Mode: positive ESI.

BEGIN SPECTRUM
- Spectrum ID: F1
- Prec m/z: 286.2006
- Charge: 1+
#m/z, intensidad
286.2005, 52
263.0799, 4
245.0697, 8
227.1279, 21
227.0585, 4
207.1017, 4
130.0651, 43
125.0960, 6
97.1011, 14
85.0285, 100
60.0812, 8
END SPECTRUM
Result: Lipid: CAR 8:1 (C15H27NO4, [M+H]+). The chain is known only by its carbons and double bonds. RT = 3.2 min.
Annotated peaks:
- 60.0812 C3H10N+
- 85.0285 C4H5O2+
- 97.1011 C7H13+ loss of C8H15NO4
- 125.0960 C8H13O+ loss of C7H15NO3
- 130.0651 C9H8N+ loss of C6H20O4
- 227.1279 C12H19O4+ loss of C3H9N
- 286.2005 precursor

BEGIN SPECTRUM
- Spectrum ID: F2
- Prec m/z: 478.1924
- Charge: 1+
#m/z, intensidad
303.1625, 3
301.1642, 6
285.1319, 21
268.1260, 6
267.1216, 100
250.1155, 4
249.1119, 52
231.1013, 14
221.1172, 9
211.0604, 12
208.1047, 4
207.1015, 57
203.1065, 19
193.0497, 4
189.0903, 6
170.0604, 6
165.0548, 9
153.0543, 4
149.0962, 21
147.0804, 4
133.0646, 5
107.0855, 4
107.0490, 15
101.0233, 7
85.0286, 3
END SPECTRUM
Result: C20H32NO12+; most likely C20H28O12 as [M+NH4]+. No structure assigned. RT = 3.1 min.
Annotated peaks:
- 101.0233 C4H5O3+
- 107.0490 C7H7O+
- 133.0646 C9H9O+
- 149.0962 C10H13O+
- 153.0543 C8H9O3+
- 165.0548 C9H9O3+
- 170.0604 C11H8NO+
- 189.0903 C12H13O2+
- 203.1065 C13H15O2+
- 207.1015 C12H15O3+
- 211.0604 C10H11O5+
- 221.1172 C13H17O3+
- 231.1013 C14H15O3+
- 249.1119 C14H17O4+
- 267.1216 C14H19O5+
- 285.1319 C14H21O6+ loss of C6H11NO6
- 301.1642 C15H25O6+ loss of C5H7NO6

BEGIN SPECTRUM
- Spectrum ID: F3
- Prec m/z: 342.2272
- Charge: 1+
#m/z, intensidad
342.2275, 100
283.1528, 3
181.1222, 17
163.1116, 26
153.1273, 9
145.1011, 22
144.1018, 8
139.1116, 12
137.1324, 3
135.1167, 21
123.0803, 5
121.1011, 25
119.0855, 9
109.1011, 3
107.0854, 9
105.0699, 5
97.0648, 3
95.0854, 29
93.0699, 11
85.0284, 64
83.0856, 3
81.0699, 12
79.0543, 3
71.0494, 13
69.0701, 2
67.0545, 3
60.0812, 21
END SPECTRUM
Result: Fragments are those of a acylcarnitine. Mass fits CAR 11:2;O, C18H31NO5, as [M+H]+. RT = 3.1 min.
Annotated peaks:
- 60.0812 C3H10N+
- 71.0494 C4H7O+
- 79.0543 C6H7+
- 81.0699 C6H9+
- 83.0856 C6H11+
- 85.0284 C4H5O2+
- 93.0699 C7H9+
- 95.0854 C7H11+
- 97.0648 C6H9O+
- 105.0699 C8H9+
- 107.0854 C8H11+
- 109.1011 C8H13+
- 119.0855 C9H11+
- 121.1011 C9H13+
- 123.0803 C8H11O+
- 135.1167 C10H15+
- 137.1324 C10H17+
- 139.1116 C9H15O+
- 144.1018 C7H14NO2+ loss of C11H18O3
- 145.1011 C11H13+ loss of C7H19NO5
- 153.1273 C10H17O+ loss of C8H15NO4
- 163.1116 C11H15O+ loss of C7H17NO4
- 181.1222 C11H17O2+ loss of C7H15NO3
- 283.1528 C15H23O5+ loss of C3H9N
- 342.2275 precursor

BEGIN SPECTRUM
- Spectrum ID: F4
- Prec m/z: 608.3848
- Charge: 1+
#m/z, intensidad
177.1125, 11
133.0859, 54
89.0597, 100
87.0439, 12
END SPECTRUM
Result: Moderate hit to HO-PEG13-OH, OCCOCCOCCOCCOCCOCCOCCOCCOCCOCCOCCOCCOCCO; C26H54O14 as [M+NH4]+. The formula is firmer than the structure. RT = 3.1 min.
Annotated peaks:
- 87.0439 C4H7O2+
- 89.0597 C4H9O2+
- 133.0859 C6H13O3+
- 177.1125 C8H17O4+

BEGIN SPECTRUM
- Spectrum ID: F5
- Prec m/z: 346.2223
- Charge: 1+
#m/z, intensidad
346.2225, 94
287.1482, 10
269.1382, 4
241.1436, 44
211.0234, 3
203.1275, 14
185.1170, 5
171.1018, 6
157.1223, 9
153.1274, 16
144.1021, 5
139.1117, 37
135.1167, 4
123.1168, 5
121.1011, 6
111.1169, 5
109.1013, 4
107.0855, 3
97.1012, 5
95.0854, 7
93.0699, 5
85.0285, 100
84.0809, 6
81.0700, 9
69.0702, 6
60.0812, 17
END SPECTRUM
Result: [M+H]+ of CAR 10:1;O2, C17H31NO6 (rule-based lipid annotation). RT = 3.1 min.
Annotated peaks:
- 60.0812 C3H10N+
- 69.0702 C5H9+
- 81.0700 C6H9+
- 84.0809 C5H10N+
- 85.0285 C4H5O2+
- 93.0699 C7H9+
- 95.0854 C7H11+
- 97.1012 C7H13+
- 111.1169 C8H15+
- 121.1011 C9H13+
- 123.1168 C9H15+
- 135.1167 C10H15+
- 139.1117 C9H15O+
- 144.1021 C7H14NO2+
- 153.1274 C10H17O+ loss of C7H15NO5
- 157.1223 C9H17O2+ loss of C8H15NO4
- 171.1018 C9H15O3+ loss of C8H17NO3
- 185.1170 C10H17O3+ loss of C7H15NO3
- 203.1275 C10H19O4+ loss of C7H13NO2
- 241.1436 C13H21O4+ loss of C4H11NO2
- 287.1482 C14H23O6+ loss of C3H9N
- 346.2225 precursor

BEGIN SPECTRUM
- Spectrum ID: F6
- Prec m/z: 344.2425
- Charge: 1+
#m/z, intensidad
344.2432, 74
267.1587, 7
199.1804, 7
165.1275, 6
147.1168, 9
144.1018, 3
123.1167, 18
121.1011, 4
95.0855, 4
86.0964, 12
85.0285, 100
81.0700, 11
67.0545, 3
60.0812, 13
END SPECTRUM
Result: Level 3: CAR 11:1;O | C18H33NO5 | [M+H]+. RT = 3.2 min.
Annotated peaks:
- 60.0812 C3H10N+
- 81.0700 C6H9+
- 85.0285 C4H5O2+
- 86.0964 C5H12N+
- 95.0855 C7H11+
- 123.1167 C9H15+
- 147.1168 C11H15+ loss of C7H19NO5
- 165.1275 C11H17O+ loss of C7H17NO4
- 267.1587 C15H23O4+ loss of C3H11NO
- 344.2432 precursor

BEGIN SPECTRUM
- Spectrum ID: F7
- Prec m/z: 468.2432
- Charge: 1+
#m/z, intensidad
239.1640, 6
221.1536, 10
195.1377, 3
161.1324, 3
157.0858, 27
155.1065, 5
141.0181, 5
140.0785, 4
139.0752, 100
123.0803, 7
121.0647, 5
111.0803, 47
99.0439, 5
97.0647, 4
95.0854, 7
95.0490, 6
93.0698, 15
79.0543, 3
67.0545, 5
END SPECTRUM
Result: C20H38NO11+; most likely C20H34O11 as [M+NH4]+. No structure assigned. RT = 3.0 min.
Annotated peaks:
- 67.0545 C5H7+
- 93.0698 C7H9+
- 95.0490 C6H7O+
- 95.0854 C7H11+
- 97.0647 C6H9O+
- 99.0439 C5H7O2+
- 111.0803 C7H11O+
- 121.0647 C8H9O+
- 123.0803 C8H11O+
- 139.0752 C8H11O2+
- 141.0181 C6H5O4+
- 155.1065 C9H15O2+
- 157.0858 C8H13O3+
- 221.1536 C14H21O2+
- 239.1640 C14H23O3+

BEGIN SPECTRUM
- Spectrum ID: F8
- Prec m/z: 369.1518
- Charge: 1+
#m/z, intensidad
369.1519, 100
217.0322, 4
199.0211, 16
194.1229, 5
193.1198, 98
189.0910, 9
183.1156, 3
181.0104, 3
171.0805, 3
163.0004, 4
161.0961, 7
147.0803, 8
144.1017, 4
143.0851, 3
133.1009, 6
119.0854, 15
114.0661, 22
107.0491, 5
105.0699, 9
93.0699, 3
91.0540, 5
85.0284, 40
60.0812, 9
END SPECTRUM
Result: C16H26NaO8+; most likely C16H26O8 as [M+Na]+. No structure assigned. RT = 3.2 min.
Annotated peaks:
- 85.0284 C4H5O2+
- 91.0540 C7H7+
- 105.0699 C8H9+
- 107.0491 C7H7O+
- 119.0854 C9H11+
- 133.1009 C10H13+
- 147.0803 C10H11O+
- 161.0961 C11H13O+
- 189.0910 C12H13O2+ loss of C4H13NaO6
- 193.1198 C10H18NaO2+ loss of C6H8O6
- 199.0211 C6H8NaO6+ loss of C10H18O2
- 369.1519 precursor

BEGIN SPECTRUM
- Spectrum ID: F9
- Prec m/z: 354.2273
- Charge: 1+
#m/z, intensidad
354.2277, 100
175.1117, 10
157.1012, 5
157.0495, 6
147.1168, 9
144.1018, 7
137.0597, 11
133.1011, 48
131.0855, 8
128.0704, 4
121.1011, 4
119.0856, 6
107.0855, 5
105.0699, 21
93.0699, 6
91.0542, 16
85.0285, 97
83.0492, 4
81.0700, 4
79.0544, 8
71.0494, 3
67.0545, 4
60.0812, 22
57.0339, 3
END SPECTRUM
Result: Lipid: CAR 12:3;O (C19H31NO5, [M+H]+). RT = 3.2 min.
Annotated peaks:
- 60.0812 C3H10N+
- 67.0545 C5H7+
- 79.0544 C6H7+
- 81.0700 C6H9+
- 83.0492 C5H7O+
- 85.0285 C4H5O2+
- 91.0542 C7H7+
- 93.0699 C7H9+
- 105.0699 C8H9+
- 107.0855 C8H11+
- 119.0856 C9H11+
- 121.1011 C9H13+
- 128.0704 C6H10NO2+
- 131.0855 C10H11+
- 133.1011 C10H13+
- 137.0597 C8H9O2+
- 144.1018 C7H14NO2+
- 147.1168 C11H15+
- 157.0495 C7H9O4+ loss of C12H23NO
- 157.1012 C12H13+ loss of C7H19NO5
- 175.1117 C12H15O+ loss of C7H17NO4
- 354.2277 precursor

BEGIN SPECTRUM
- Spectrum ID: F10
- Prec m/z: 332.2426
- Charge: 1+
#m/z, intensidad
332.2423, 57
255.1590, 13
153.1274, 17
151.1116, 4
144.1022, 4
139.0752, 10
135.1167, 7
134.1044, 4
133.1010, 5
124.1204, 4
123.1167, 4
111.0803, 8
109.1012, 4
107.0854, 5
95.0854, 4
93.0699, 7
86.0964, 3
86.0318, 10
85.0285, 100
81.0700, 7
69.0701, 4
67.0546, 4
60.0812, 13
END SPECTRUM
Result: acylcarnitine; CAR 10:0;O; C17H33NO5; [M+H]+. RT = 3.1 min.
Annotated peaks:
- 60.0812 C3H10N+
- 67.0546 C5H7+
- 69.0701 C5H9+
- 81.0700 C6H9+
- 85.0285 C4H5O2+
- 93.0699 C7H9+
- 95.0854 C7H11+
- 107.0854 C8H11+
- 109.1012 C8H13+
- 111.0803 C7H11O+
- 123.1167 C9H15+
- 133.1010 C10H13+ loss of C7H21NO5
- 135.1167 C10H15+ loss of C7H19NO5
- 139.0752 C8H11O2+ loss of C9H23NO3
- 151.1116 C10H15O+ loss of C7H19NO4
- 153.1274 C10H17O+ loss of C7H17NO4
- 255.1590 C14H23O4+ loss of C3H11NO
- 332.2423 precursor

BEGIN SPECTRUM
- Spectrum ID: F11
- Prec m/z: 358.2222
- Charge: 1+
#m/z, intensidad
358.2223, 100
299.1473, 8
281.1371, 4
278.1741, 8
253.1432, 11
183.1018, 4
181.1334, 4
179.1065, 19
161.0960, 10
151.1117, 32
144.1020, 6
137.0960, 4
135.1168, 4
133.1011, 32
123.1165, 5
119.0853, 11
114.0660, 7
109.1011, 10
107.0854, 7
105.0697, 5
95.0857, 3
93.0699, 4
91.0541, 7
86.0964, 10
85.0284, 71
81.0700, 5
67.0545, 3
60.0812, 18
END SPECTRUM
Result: acylcarnitine; CAR 11:2;O2; C18H31NO6; [M+H]+. Only the carbons, unsaturation and extra oxygens of the chain are known. RT = 3.2 min.
Annotated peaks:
- 60.0812 C3H10N+
- 81.0700 C6H9+
- 85.0284 C4H5O2+
- 86.0964 C5H12N+
- 91.0541 C7H7+
- 93.0699 C7H9+
- 95.0857 C7H11+
- 105.0697 C8H9+
- 107.0854 C8H11+
- 109.1011 C8H13+
- 119.0853 C9H11+
- 123.1165 C9H15+
- 133.1011 C10H13+
- 135.1168 C10H15+
- 137.0960 C9H13O+
- 144.1020 C7H14NO2+
- 151.1117 C10H15O+
- 161.0960 C11H13O+ loss of C7H19NO5
- 179.1065 C11H15O2+ loss of C7H17NO4
- 183.1018 C10H15O3+ loss of C8H17NO3
- 253.1432 C14H21O4+ loss of C4H11NO2
- 278.1741 C16H24NO3+ loss of C2H8O3
- 281.1371 C15H21O5+ loss of C3H11NO
- 299.1473 C15H23O6+ loss of C3H9N
- 358.2223 precursor

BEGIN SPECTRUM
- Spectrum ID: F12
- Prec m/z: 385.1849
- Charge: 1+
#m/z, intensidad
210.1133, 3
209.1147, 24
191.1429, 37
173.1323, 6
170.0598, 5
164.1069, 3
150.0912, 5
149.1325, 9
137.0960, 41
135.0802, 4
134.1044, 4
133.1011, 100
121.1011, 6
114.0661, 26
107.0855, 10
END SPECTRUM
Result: C19H29O8+; most likely C19H28O8 as [M+H]+. No structure assigned. Likely class: Fatty Acyls. RT = 3.1 min.
Structure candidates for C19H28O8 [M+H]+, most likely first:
- CC1=CC(=O)CC(C)(C)C1C=CC(C)OC1OC(C(=O)O)C(O)C(O)C1O (in silico): 0.13
- something else: 0.87
Annotated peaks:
- 107.0855 C8H11+
- 121.1011 C9H13+
- 133.1011 C10H13+
- 135.0802 C9H11O+
- 137.0960 C9H13O+
- 149.1325 C11H17+
- 173.1323 C13H17+
- 191.1429 C13H19O+ loss of C6H10O7

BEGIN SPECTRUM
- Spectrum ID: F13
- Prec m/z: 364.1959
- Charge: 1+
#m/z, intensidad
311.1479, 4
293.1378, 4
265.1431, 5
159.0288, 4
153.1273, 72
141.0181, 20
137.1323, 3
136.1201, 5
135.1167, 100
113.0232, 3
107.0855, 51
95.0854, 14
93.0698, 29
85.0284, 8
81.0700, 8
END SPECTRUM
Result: Level 3: related to the [M+NH4]+ ion of 2-(hydroxymethyl)-6-(6-hydroxy-6-methyl-3-propan-2-ylcyclohex-3-en-1-yl)oxyoxane-3,4,5-triol, CC(C)C1=CCC(C)(O)C(OC2OC(CO)C(O)C(O)C2O)C1, with +O -H2 (+13.9793 Da). So [M+NH4]+ of C16H26O8. Probably CH2 oxidized to a carbonyl; the site is not known. The formula is firmer than the structure. RT = 3.2 min.
Annotated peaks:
- 81.0700 C6H9+
- 85.0284 C4H5O2+
- 93.0698 C7H9+
- 95.0854 C7H11+
- 107.0855 C8H11+
- 135.1167 C10H15+
- 141.0181 C6H5O4+
- 153.1273 C10H17O+
- 159.0288 C6H7O5+

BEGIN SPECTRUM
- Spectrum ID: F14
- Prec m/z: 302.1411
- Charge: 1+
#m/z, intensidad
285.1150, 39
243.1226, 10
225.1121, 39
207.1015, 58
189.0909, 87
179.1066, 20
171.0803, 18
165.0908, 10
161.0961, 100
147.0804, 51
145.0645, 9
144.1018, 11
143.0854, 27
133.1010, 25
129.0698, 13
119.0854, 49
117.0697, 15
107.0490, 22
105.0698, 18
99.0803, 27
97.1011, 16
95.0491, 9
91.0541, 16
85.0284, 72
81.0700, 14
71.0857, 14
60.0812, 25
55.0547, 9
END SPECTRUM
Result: Ion formula C14H24NO4S+; adduct and structure open. RT = 3.1 min.
Annotated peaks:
- 55.0547 C4H7+
- 71.0857 C5H11+
- 81.0700 C6H9+
- 85.0284 C4H5O2+
- 91.0541 C7H7+
- 95.0491 C6H7O+
- 97.1011 C7H13+
- 99.0803 C6H11O+
- 105.0698 C8H9+ loss of C6H15NO4S
- 107.0490 C7H7O+ loss of C7H17NO3S
- 117.0697 C9H9+ loss of C5H15NO4S
- 119.0854 C9H11+ loss of C5H13NO4S
- 129.0698 C10H9+ loss of C4H15NO4S
- 133.1010 C10H13+ loss of C4H11NO4S
- 143.0854 C11H11+ loss of C3H13NO4S
- 145.0645 C10H9O+ loss of C4H15NO3S
- 147.0804 C10H11O+ loss of C4H13NO3S
- 161.0961 C11H13O+ loss of C3H11NO3S
- 165.0908 C10H13O2+ loss of C4H11NO2S
- 171.0803 C12H11O+ loss of C2H13NO3S
- 179.1066 C11H15O2+ loss of C3H9NO2S
- 189.0909 C12H13O2+ loss of C2H11NO2S
- 207.1015 C12H15O3+ loss of C2H9NOS
- 225.1121 C12H17O4+ loss of C2H7NS
- 285.1150 C14H21O4S+ loss of NH3

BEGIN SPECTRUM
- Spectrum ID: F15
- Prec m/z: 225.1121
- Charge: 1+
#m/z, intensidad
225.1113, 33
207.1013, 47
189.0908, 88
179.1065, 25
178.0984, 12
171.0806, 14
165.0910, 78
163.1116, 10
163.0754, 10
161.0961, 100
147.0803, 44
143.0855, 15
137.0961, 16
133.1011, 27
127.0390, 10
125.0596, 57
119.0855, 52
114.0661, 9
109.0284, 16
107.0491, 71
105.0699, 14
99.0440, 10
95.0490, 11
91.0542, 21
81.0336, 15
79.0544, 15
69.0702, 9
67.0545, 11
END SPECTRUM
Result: Ion formula C12H17O4+; adduct and structure open. RT = 3.2 min.
Annotated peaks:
- 67.0545 C5H7+ loss of C7H10O4
- 69.0702 C5H9+ loss of C7H8O4
- 79.0544 C6H7+ loss of C6H10O4
- 81.0336 C5H5O+ loss of C7H12O3
- 91.0542 C7H7+ loss of C5H10O4
- 95.0490 C6H7O+ loss of C6H10O3
- 99.0440 C5H7O2+ loss of C7H10O2
- 105.0699 C8H9+ loss of C4H8O4
- 107.0491 C7H7O+ loss of C5H10O3
- 109.0284 C6H5O2+ loss of C6H12O2
- 119.0855 C9H11+ loss of C3H6O4
- 125.0596 C7H9O2+ loss of C5H8O2
- 127.0390 C6H7O3+ loss of C6H10O
- 133.1011 C10H13+ loss of C2H4O4
- 137.0961 C9H13O+ loss of C3H4O3
- 143.0855 C11H11+ loss of CH6O4
- 147.0803 C10H11O+ loss of C2H6O3
- 161.0961 C11H13O+ loss of CH2O2 + H2O
- 163.0754 C10H11O2+ loss of C2H6O2
- 163.1116 C11H15O+ loss of CH2O3
- 165.0910 C10H13O2+ loss of C2H4O2
- 171.0806 C12H11O+ loss of 3 H2O
- 178.0984 C11H14O2+•
- 179.1065 C11H15O2+ loss of CH2O2
- 189.0908 C12H13O2+ loss of 2 H2O
- 207.1013 C12H15O3+ loss of H2O
- 225.1113 precursor

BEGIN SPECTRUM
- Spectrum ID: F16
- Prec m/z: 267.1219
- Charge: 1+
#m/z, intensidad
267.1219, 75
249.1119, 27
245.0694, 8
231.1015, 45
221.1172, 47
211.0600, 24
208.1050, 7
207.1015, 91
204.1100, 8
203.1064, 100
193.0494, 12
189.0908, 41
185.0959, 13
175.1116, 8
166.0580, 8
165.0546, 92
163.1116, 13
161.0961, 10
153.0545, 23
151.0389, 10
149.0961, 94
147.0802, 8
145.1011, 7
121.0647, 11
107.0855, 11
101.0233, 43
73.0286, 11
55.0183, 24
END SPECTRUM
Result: Tentative composition C14H19O5+. RT = 3.2 min.
Annotated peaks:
- 55.0183 C3H3O+
- 73.0286 C3H5O2+ loss of C11H14O3
- 101.0233 C4H5O3+ loss of C10H14O2
- 107.0855 C8H11+ loss of C6H8O5
- 121.0647 C8H9O+ loss of C6H10O4
- 145.1011 C11H13+ loss of C3H6O5
- 147.0802 C10H11O+ loss of C4H8O4
- 149.0961 C10H13O+ loss of C4H6O4
- 151.0389 C8H7O3+ loss of C6H12O2
- 153.0545 C8H9O3+ loss of C6H10O2
- 161.0961 C11H13O+ loss of C3H6O4
- 163.1116 C11H15O+ loss of C3H4O4
- 165.0546 C9H9O3+ loss of C5H10O2
- 175.1116 C12H15O+ loss of C2H4O4
- 185.0959 C13H13O+ loss of CH6O4
- 189.0908 C12H13O2+ loss of C2H6O3
- 193.0494 C10H9O4+ loss of C4H10O
- 203.1064 C13H15O2+ loss of CH2O2 + H2O
- 207.1015 C12H15O3+ loss of C2H4O2
- 211.0600 C10H11O5+ loss of C4H8
- 221.1172 C13H17O3+ loss of CH2O2
- 231.1015 C14H15O3+ loss of 2 H2O
- 249.1119 C14H17O4+ loss of H2O
- 267.1219 precursor

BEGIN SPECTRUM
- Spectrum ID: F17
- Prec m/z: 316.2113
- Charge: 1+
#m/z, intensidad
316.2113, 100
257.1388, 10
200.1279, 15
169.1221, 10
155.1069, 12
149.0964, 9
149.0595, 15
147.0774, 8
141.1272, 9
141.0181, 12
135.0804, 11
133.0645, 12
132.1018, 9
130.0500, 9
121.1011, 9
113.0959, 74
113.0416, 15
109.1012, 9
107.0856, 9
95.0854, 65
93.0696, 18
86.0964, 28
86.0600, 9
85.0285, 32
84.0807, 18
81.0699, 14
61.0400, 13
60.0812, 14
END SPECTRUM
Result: [M+H]+ of CAR 9:1;O, C16H29NO5 (rule-based lipid annotation). RT = 3.1 min.
Annotated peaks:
- 60.0812 C3H10N+
- 81.0699 C6H9+
- 84.0807 C5H10N+
- 85.0285 C4H5O2+
- 86.0600 C4H8NO+
- 86.0964 C5H12N+
- 93.0696 C7H9+
- 95.0854 C7H11+
- 107.0856 C8H11+
- 109.1012 C8H13+
- 113.0959 C7H13O+
- 121.1011 C9H13+ loss of C7H17NO5
- 130.0500 C5H8NO3+ loss of C11H22O2
- 132.1018 C6H14NO2+ loss of C10H16O3
- 133.0645 C9H9O+ loss of C7H21NO4
- 135.0804 C9H11O+ loss of C7H19NO4
- 141.0181 C6H5O4+ loss of C10H25NO
- 141.1272 C9H17O+ loss of C7H13NO4
- 149.0595 C9H9O2+ loss of C7H21NO3
- 149.0964 C10H13O+ loss of C6H17NO4
- 155.1069 C9H15O2+ loss of C7H15NO3
- 169.1221 C10H17O2+ loss of C6H13NO3
- 200.1279 C10H18NO3+ loss of C6H12O2
- 257.1388 C13H21O5+ loss of C3H9N
- 316.2113 precursor

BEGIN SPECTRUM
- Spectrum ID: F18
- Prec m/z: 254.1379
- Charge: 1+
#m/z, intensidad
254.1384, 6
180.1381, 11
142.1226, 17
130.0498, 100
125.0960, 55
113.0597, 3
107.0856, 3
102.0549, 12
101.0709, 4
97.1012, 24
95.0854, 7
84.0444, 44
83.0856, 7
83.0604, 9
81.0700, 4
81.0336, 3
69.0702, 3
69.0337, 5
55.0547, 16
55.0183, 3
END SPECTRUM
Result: Ion formula C13H20NO4+; adduct and structure open. Likely class: Carboxylic acids and derivatives. RT = 3.1 min.
Annotated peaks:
- 55.0547 C4H7+ loss of C9H13NO4
- 69.0337 C4H5O+ loss of C9H15NO3
- 81.0700 C6H9+ loss of C7H11NO4
- 83.0856 C6H11+ loss of C7H9NO4
- 84.0444 C4H6NO+ loss of C9H14O3
- 95.0854 C7H11+ loss of C6H9NO4
- 97.1012 C7H13+ loss of C6H7NO4
- 102.0549 C4H8NO2+ loss of C9H12O2
- 125.0960 C8H13O+ loss of C5H7NO3
- 130.0498 C5H8NO3+ loss of C8H12O
- 142.1226 C8H16NO+ loss of C5H4O3
- 180.1381 C11H18NO+ loss of C2H2O3
- 254.1384 precursor

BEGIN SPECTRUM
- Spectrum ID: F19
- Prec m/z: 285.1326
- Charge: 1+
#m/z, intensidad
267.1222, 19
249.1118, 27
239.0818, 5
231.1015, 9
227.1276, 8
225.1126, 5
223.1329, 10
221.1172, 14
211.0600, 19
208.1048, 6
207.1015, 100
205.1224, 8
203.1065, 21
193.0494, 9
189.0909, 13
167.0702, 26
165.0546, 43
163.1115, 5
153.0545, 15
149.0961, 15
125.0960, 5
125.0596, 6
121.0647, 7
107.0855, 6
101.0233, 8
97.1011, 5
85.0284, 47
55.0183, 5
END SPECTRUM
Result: C14H21O6+; most likely C14H20O6 as [M+H]+. No structure assigned. RT = 3.2 min.
Structure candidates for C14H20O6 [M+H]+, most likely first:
- Cc1c(CCCC(C)O)oc(CCC(=O)O)c1C(=O)O: 0.21
- something else: 0.79
Annotated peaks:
- 55.0183 C3H3O+
- 85.0284 C4H5O2+
- 97.1011 C7H13+ loss of C7H8O6
- 101.0233 C4H5O3+ loss of C10H16O3
- 107.0855 C8H11+ loss of C6H10O6
- 121.0647 C8H9O+ loss of C6H12O5
- 125.0596 C7H9O2+ loss of C7H12O4
- 125.0960 C8H13O+ loss of C6H8O5
- 149.0961 C10H13O+ loss of C4H8O5
- 153.0545 C8H9O3+ loss of C6H12O3
- 163.1115 C11H15O+ loss of C3H6O5
- 165.0546 C9H9O3+ loss of C5H12O3
- 167.0702 C9H11O3+ loss of C5H10O3
- 189.0909 C12H13O2+ loss of C2H8O4
- 203.1065 C13H15O2+ loss of CH6O4
- 205.1224 C13H17O2+ loss of CH4O4
- 207.1015 C12H15O3+ loss of C2H6O3
- 211.0600 C10H11O5+ loss of C4H10O
- 221.1172 C13H17O3+ loss of CH2O2 + H2O
- 223.1329 C13H19O3+ loss of CH2O3
- 225.1126 C12H17O4+ loss of C2H4O2
- 227.1276 C12H19O4+ loss of C2H2O2
- 231.1015 C14H15O3+ loss of 3 H2O
- 249.1118 C14H17O4+ loss of 2 H2O
- 267.1222 C14H19O5+ loss of H2O

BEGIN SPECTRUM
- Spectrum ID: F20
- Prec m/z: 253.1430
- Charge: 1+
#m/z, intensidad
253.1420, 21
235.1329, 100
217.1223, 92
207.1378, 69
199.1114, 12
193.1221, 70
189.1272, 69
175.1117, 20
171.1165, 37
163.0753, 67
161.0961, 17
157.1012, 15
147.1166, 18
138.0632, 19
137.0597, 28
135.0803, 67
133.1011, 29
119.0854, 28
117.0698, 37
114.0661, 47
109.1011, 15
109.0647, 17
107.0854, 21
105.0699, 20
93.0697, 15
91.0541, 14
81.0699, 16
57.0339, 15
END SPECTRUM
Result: C14H21O4+; most likely C14H20O4 as [M+H]+. No structure assigned. RT = 3.2 min.
Annotated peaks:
- 57.0339 C3H5O+ loss of C11H16O3
- 81.0699 C6H9+ loss of C8H12O4
- 91.0541 C7H7+ loss of C7H14O4
- 93.0697 C7H9+ loss of C7H12O4
- 105.0699 C8H9+ loss of C6H12O4
- 107.0854 C8H11+ loss of C6H10O4
- 109.0647 C7H9O+ loss of C7H12O3
- 109.1011 C8H13+ loss of C6H8O4
- 117.0698 C9H9+ loss of C5H12O4
- 119.0854 C9H11+ loss of C5H10O4
- 133.1011 C10H13+ loss of C4H8O4
- 135.0803 C9H11O+ loss of C5H10O3
- 137.0597 C8H9O2+ loss of C6H12O2
- 147.1166 C11H15+ loss of C3H6O4
- 157.1012 C12H13+ loss of C2H8O4
- 161.0961 C11H13O+ loss of C3H8O3
- 163.0753 C10H11O2+ loss of C4H10O2
- 171.1165 C13H15+ loss of CH6O4
- 175.1117 C12H15O+ loss of C2H6O3
- 189.1272 C13H17O+ loss of CH2O2 + H2O
- 193.1221 C12H17O2+ loss of C2H4O2
- 199.1114 C14H15O+ loss of 3 H2O
- 207.1378 C13H19O2+ loss of CH2O2
- 217.1223 C14H17O2+ loss of 2 H2O
- 235.1329 C14H19O3+ loss of H2O
- 253.1420 precursor

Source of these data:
Sample origin: Homo sapiens
Mass spectrometer: Q Exactive
Sample: material: urine; method: C18 RP-UHPLC, positive mode, Q Exactive; clinical group: no diabetes, overweight
Project: IIN - Seed Urine Data
Accession: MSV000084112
